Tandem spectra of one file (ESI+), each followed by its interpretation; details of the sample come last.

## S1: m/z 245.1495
Strong at m/z 126.0914 [C7H12NO+ (C4H9NO3 lost)]; 154.0863 [C8H12NO2+ (C3H9NO2 lost)]; 200.0922 [C9H14NO4+ (C2H7N lost)].
Weak at m/z 87.0438 [C4H7O2+ (C7H14N2O2 lost)]; 103.9927; 116.9746; 155.0895; 182.0814 [C9H12NO3+ (C2H9NO lost)]; 201.0952; 221.9306.
Best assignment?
Ion formula C11H21N2O4+; adduct and structure open. tR 0.6 min.

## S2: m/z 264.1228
Strong at m/z 192.1022 [C11H14NO2+ (C3H4O2 lost)]; 264.1229 [precursor].
Weak at m/z 107.9128; 128.9538; 218.1177 [C13H16NO2+ (CH2O2 lost)]; 218.9838; 248.1274.
What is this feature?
Ion formula C14H18NO4+; adduct and structure open. tR 0.3 min.

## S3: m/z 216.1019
Strong at m/z 198.0916 [C13H12NO+ (H2O lost)]; 216.1019 [precursor].
Weak at m/z 72.0811; 80.9480; 90.9768; 107.1419; 123.1196; 176.9722; 192.9779; 199.0951.
Identity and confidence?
Ion C13H14NO2+, likely [M+H]+ of C13H13NO2; structure open. tR 0.8 min.

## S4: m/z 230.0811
Strong at m/z 198.0915; 212.0708 [C13H10NO2+ (H2O lost)]; 230.0811 [precursor].
Weak at m/z 84.9597; 91.8905; 148.8824; 186.0550 [C11H8NO2+ (C2H4O lost)]; 199.0946; 208.9548; 213.0743.
Which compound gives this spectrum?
Ion C13H12NO3+, likely [M+H]+ of C13H11NO3; structure open. tR 1.6 min.

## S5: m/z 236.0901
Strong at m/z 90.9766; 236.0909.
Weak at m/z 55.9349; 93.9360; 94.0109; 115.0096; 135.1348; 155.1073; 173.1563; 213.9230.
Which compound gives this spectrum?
Unknown. tR 0.5 min.

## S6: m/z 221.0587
Strong at m/z 186.0902 [C10H10N4+•]; 221.0587 [precursor].
Weak at m/z 90.9766; 107.0603; 108.0682; 169.0635; 185.0824 [C10H9N4+ (HCl lost)]; 187.0936.
What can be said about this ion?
Ion C10H10ClN4+, likely [M+H]+ of C10H9ClN4; structure open. tR 1.0 min.
Structure candidates for C10H9ClN4 [M+H]+, most likely first: 4-N-(6-chloropyridazin-3-yl)benzene-1,4-diamine, Nc1ccc(Nc2ccc(Cl)nn2)cc1 26%; 4-N-(5-chloropyrimidin-2-yl)benzene-1,4-diamine, Nc1ccc(Nc2ncc(Cl)cn2)cc1 4%; Nc1ccc(Nc2nccc(Cl)n2)cc1 (in silico) 3%; other 67%

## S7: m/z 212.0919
Strong at m/z 114.0551 [C5H8NO2+ (C5H6O2 lost)].
Weak at m/z 71.0494 [C4H7O+ (C6H7NO3 lost)]; 86.0601 [C4H8NO+ (C6H6O3 lost)]; 88.0757 [C4H10NO+ (C6H4O3 lost)]; 89.0597 [C4H9O2+ (C6H5NO2 lost)]; 98.0600 [C5H8NO+ (C5H6O3 lost)]; 99.0440 [C5H7O2+ (C5H7NO2 lost)]; 101.0598 [C5H9O2+ (C5H5NO2 lost)]; 115.0583; 212.0922 [precursor].
Which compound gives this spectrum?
Ion formula C10H14NO4+; adduct and structure open. tR 0.5 min.

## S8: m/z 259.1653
Strong at m/z 101.0597 [C5H9O2+ (C7H14N2O2 lost)]; 214.1075 [C10H16NO4+ (C2H7N lost)].
Weak at m/z 83.0492; 98.0600; 114.0551 [C5H8NO2+ (C7H15NO2 lost)]; 138.0914 [C8H12NO+ (C4H11NO3 lost)]; 196.0970 [C10H14NO3+ (C2H9NO lost)]; 215.1107; 219.8976; 237.9078.
What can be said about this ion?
Ion formula C12H23N2O4+; adduct and structure open. tR 0.5 min.

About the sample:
Acquired on: Q Exactive
Study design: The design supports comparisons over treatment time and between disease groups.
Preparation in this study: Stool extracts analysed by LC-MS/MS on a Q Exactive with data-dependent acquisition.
Run type: pooled QC
Study: Untargeted Metabolomics Samples UCSD
Tags: untargeted metabolomics, LCMS
